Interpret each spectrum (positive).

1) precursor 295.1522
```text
[81.0701] 47 C6H9+
[107.0855] 53 C8H11+
[121.1013] 64 C9H13+
[147.1171] 48 C11H15+
[157.1016] 62 C12H13+
[159.1168] 159 C12H15+
[171.1173] 151
[173.0970] 59 C12H13O+
[175.1125] 174 C12H15O+
[185.1329] 270 C14H17+
[195.1176] 75
[203.1436] 422 C14H19O+
[213.1279] 183 C15H17O+
[231.1383] 999 C15H19O2+
[249.1486] 201 C15H21O3+
[259.1335] 172 C16H19O3+
[269.1481] 47
[295.1512] 994 C16H23O5+ (precursor)
```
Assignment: Level 3: related to the [M+H]+ ion of 8-hydroxy-4-(propan-2-ylidene)-10-oxatricyclo[7.2.1.01,5]dodecane-8-carboxylic acid, CC(C)=C1CCC23COC(C2)C(O)(C(=O)O)CCC13, with +CO (+27.9949 Da). Likely C16H22O5, observed as [M+H]+. The link is tentative. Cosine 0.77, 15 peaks. Eluted at 3.5 min.

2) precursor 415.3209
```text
[81.0702] 123 C6H9+
[93.0701] 114 C7H9+
[105.0702] 108 C8H9+
[107.0859] 440 C8H11+
[109.1015] 469 C8H13+
[121.1014] 137 C9H13+
[145.1012] 222 C11H13+
[147.1170] 300 C11H15+
[159.1174] 209 C12H15+
[171.1168] 114 C13H15+
[199.1486] 108 C15H19+
[211.1486] 104 C16H19+
[213.1636] 110 C16H21+
[253.1954] 237 C19H25+
[271.2054] 409 C19H27O+
[379.2999] 243 C27H39O+
[397.3117] 595 C27H41O2+
[415.3241] 999 C27H43O3+ (precursor)
```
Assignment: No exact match. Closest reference: 7-Oxocholesterol, CC(C)CCCC(C)C1CCC2C3C(=O)C=C4CC(O)CCC4(C)C3CCC12C ([M+H]+ 401.3414), shifted by +13.9793 (+O -H2). So [M+H]+ of C27H42O3. The formula is firmer than the structure. Eluted at 3.6 min.

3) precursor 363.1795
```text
[107.0863] 86 C8H11+
[121.1009] 84 C9H13+
[131.0861] 86 C10H11+
[143.0863] 76 C11H11+
[147.1172] 135 C11H15+
[159.1174] 75 C12H15+
[183.1174] 85 C14H15+
[195.1172] 75 C15H15+
[217.0873] 288 C13H13O3+
[225.1644] 66 C17H21+
[229.0867] 87 C14H13O3+
[251.1791] 497 C19H23+
[253.1957] 281
[297.1871] 128
[299.1660] 65 C19H23O3+
[321.2054] 101
[345.1695] 999 C20H25O5+
[363.1805] 324 C20H27O6+ (precursor)
```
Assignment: Likely formula C20H26O6 ([M+H]+, ion C20H27O6+). (p = 0.70). Eluted at 4.3 min.
Ranked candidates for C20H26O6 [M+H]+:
CC1C(=O)C23CC1CCC2C12COC(=O)C1C(C)(C)C(O)CC2OC3=O 0.06
Macrocalin B, C=C1C(=O)C23C4OC5OC2(O)C(O)C2C(C)(C)CCCC52C3C(O)CC14 0.05
Shikodonin, C=C1C(=O)C23CC1CC(O)C2C1(CCCC2(C)COC(O)C21)COC3=O 0.03
other 0.86

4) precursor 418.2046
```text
[81.0702] 100 C6H9+
[95.0856] 256 C7H11+
[107.0855] 165 C8H11+
[109.1012] 287 C8H13+
[119.0854] 155 C9H11+
[135.1167] 130 C10H15+
[145.1015] 286 C11H13+
[147.1172] 145 C11H15+
[159.1170] 132 C12H15+
[161.0421] 999 C10H9S+
[187.1485] 93 C14H19+
[191.1077] 137 C12H15O2+
[201.0731] 426 C13H13S+
[213.0737] 100 C14H13S+
[283.1515] 95 C19H23S+
[400.2668] 100
[401.2708] 90
[418.2055] 760 C23H32NO4S+ (precursor)
```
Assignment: Composition C23H32NO4S+; not identified further. (p = 0.92). Eluted at 4.6 min.

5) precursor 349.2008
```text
[71.0860] 94
[99.0808] 135
[119.0860] 118 C9H11+
[131.0859] 105 C10H11+
[133.1018] 118 C10H13+
[145.1021] 94 C11H13+
[185.1332] 109
[211.1487] 118 C16H19+
[215.1436] 93
[239.1796] 129
[243.1752] 120 C17H23O+
[257.1910] 417 C18H25O+
[267.1746] 327 C19H23O+
[285.1848] 938 C19H25O2+
[303.1951] 661 C19H27O3+
[313.1815] 93 C20H25O3+
[331.1897] 572 C20H27O4+
[349.2012] 999 C20H29O5+ (precursor)
```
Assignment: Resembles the [M+H]+ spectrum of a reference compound (C=CC1(C)CC(O)C2(CCC3C(C)(C(=O)O)CCCC3(C)C2=O)C1, m/z 335.2217); the precursor differs by +O -H2. Likely C20H28O5, observed as [M+H]+. The link is tentative. Eluted at 4.7 min.

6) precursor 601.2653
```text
[95.9135] 58
[243.1142] 80 C14H15N2O2+
[272.8164] 69
[285.1228] 110 C16H17N2O3+
[299.1392] 999 C17H19N2O3+
[300.1438] 127
[338.3022] 83
[534.2299] 73
```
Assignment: Likely formula C33H36N4O7 ([M+H]+, ion C33H37N4O7+). Class: Tetrapyrroles and derivatives. (p = 0.92). Eluted at 4.9 min.
Ranked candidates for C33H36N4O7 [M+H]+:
C=CC1=C(C)C(=Cc2[nH]c(Cc3[nH]c(C=C4NC(=O)C(C)=C4C=C)c(C)c3CCC(=O)O)c(CCC(=O)O)c2C)[NH+]([O-])C1=O 0.05
C=CC1=C(C)C(=Cc2[nH]c(Cc3[nH]c(C4OC45NC(=O)C(C)=C5C=C)c(C)c3CCC(=O)O)c(CCC(=O)O)c2C)NC1=O 0.04
C=CC1=C(C)C(=Cc2[nH]c(Cc3[nH]c(C=C4NC(=O)C(C)=C4C4CO4)c(C)c3CCC(=O)O)c(CCC(=O)O)c2C)NC1=O (in silico) 0.04
other 0.87

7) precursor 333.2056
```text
[81.0702] 77 C6H9+
[95.0856] 153 C7H11+
[107.0857] 170 C8H11+
[109.1018] 110 C8H13+
[121.1012] 76 C9H13+
[135.0804] 80 C9H11O+
[135.1168] 231 C10H15+
[147.1168] 93 C11H15+
[149.1325] 528 C11H17+
[153.0914] 135 C9H13O2+
[179.1072] 85 C11H15O2+
[185.1325] 83 C14H17+
[241.1949] 322 C18H25+
[269.1902] 590 C19H25O+
[287.2008] 999 C19H27O2+
[297.1851] 423 C20H25O2+
[315.1961] 632 C20H27O3+
[333.2054] 979 C20H29O4+ (precursor)
```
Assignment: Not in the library, but it fragments like Steviol (C=C1CC23CCC4C(C)(C(=O)O)CCCC4(C)C2CCC1(O)C3) offset by +13.9793 = +O -H2. Likely C20H28O4, observed as [M+H]+. The formula is firmer than the structure. Eluted at 5.5 min.

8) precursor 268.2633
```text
[67.0548] 84 C5H7+
[69.0701] 87 C5H9+
[81.0702] 120 C6H9+
[83.0858] 88 C6H11+
[91.9600] 61
[95.0858] 77 C7H11+
[97.1014] 63 C7H13+
[107.0855] 71 C8H11+
[227.1436] 76
[238.2534] 212 C16H32N+
[250.2528] 97 C17H32N+
[268.2633] 999 C17H34NO+ (precursor)
```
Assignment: Composition C17H34NO+; not identified further. (p = 1.00). Eluted at 5.6 min.

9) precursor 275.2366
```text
[67.0546] 190 C5H7+
[81.0701] 601 C6H9+
[93.0700] 153 C7H9+
[95.0857] 275 C7H11+
[105.0698] 141 C8H9+
[107.0856] 243 C8H11+
[109.1013] 242 C8H13+
[121.1012] 260 C9H13+
[123.1169] 670 C9H15+
[133.1012] 182 C10H13+
[135.1169] 999 C10H15+
[147.1167] 172 C11H15+
[149.1327] 872 C11H17+
[161.1325] 247 C12H17+
[175.1481] 229 C13H19+
[217.1952] 246 C16H25+
[257.2265] 225 C19H29+
[275.2369] 700 C19H31O+ (precursor)
```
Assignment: Composition C19H31O+; not identified further. (p = 1.00). Eluted at 5.9 min.

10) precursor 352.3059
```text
[57.0705] 83 C4H9+
[71.0859] 95 C5H11+
[85.1015] 106 C6H13+
[85.8906] 58
[89.0598] 999
[95.0858] 67 C7H11+
[133.0863] 261
[143.9710] 67
[195.1228] 141 C8H19O5+
[198.0601] 57
[335.2790] 287 C18H39O5+
```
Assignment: Likely formula C18H38O5 ([M+NH4]+, ion C18H42NO5+). Class: Organooxygen compounds. (p = 0.95). Eluted at 6.3 min.
Ranked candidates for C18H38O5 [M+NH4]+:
2-[2-[2-(2-decoxyethoxy)ethoxy]ethoxy]ethanol, CCCCCCCCCCOCCOCCOCCOCCO 0.37
2-[2-[2-[2-(8-methylnonoxy)ethoxy]ethoxy]ethoxy]ethanol, CC(C)CCCCCCCOCCOCCOCCOCCO 0.05
other 0.58

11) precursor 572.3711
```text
[60.0812] 31
[86.0968] 216 C5H12N+
[104.1071] 825 C5H14NO+
[125.0001] 108 C2H6O4P+
[184.0736] 999 C5H15NO4P+
```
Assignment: LPC 22:4, C30H54NO7P, [M+H]+; lysophosphatidylcholine by its class-specific fragments. Eluted at 6.5 min.

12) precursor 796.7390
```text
[57.0704] 702 C4H9+
[67.0546] 115 C5H7+
[69.0702] 197 C5H9+
[71.0859] 615 C5H11+
[81.0702] 436 C6H9+
[83.0856] 262 C6H11+
[85.1014] 431 C6H13+
[95.0856] 623 C7H11+
[97.1013] 137 C7H13+
[109.1013] 328 C8H13+
[111.1169] 46 C8H15+
[123.1171] 128 C9H15+
[137.1320] 54 C10H17+
[239.2375] 58 C16H31O+
[523.4716] 999 C33H63O4+
[524.4759] 180
[537.4898] 119 C34H65O4+
[551.5038] 471 C35H67O4+
```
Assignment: [M+NH4]+ of TG 46:0, C49H94O6 (rule-based lipid annotation). Only the total of carbons and double bonds is known. Eluted at 9.8 min.

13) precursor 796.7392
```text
[57.0705] 676 C4H9+
[67.0547] 141 C5H7+
[69.0701] 111 C5H9+
[71.0859] 808 C5H11+
[81.0701] 465 C6H9+
[83.0858] 292 C6H11+
[85.1012] 396 C6H13+
[95.0856] 816 C7H11+
[97.1013] 239 C7H13+
[109.1014] 398 C8H13+
[123.1172] 117 C9H15+
[137.1323] 73 C10H17+
[523.4731] 999 C33H63O4+
[524.4771] 251
[537.4841] 122
[551.5022] 467 C35H67O4+
[552.5145] 83
[626.7230] 80
```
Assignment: Level 3: TG 46:0 | C49H94O6 | [M+NH4]+. Only the total of carbons and double bonds is known. Eluted at 10.3 min.

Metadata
Sample origin: Rattus norvegicus
Instrument: Q Exactive
Preparation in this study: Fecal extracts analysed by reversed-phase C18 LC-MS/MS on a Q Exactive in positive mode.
Treatment: control diet
Setting: chronic disruption of rhythms
Material: feces
Data set: ONR Primary - Rat - fecal
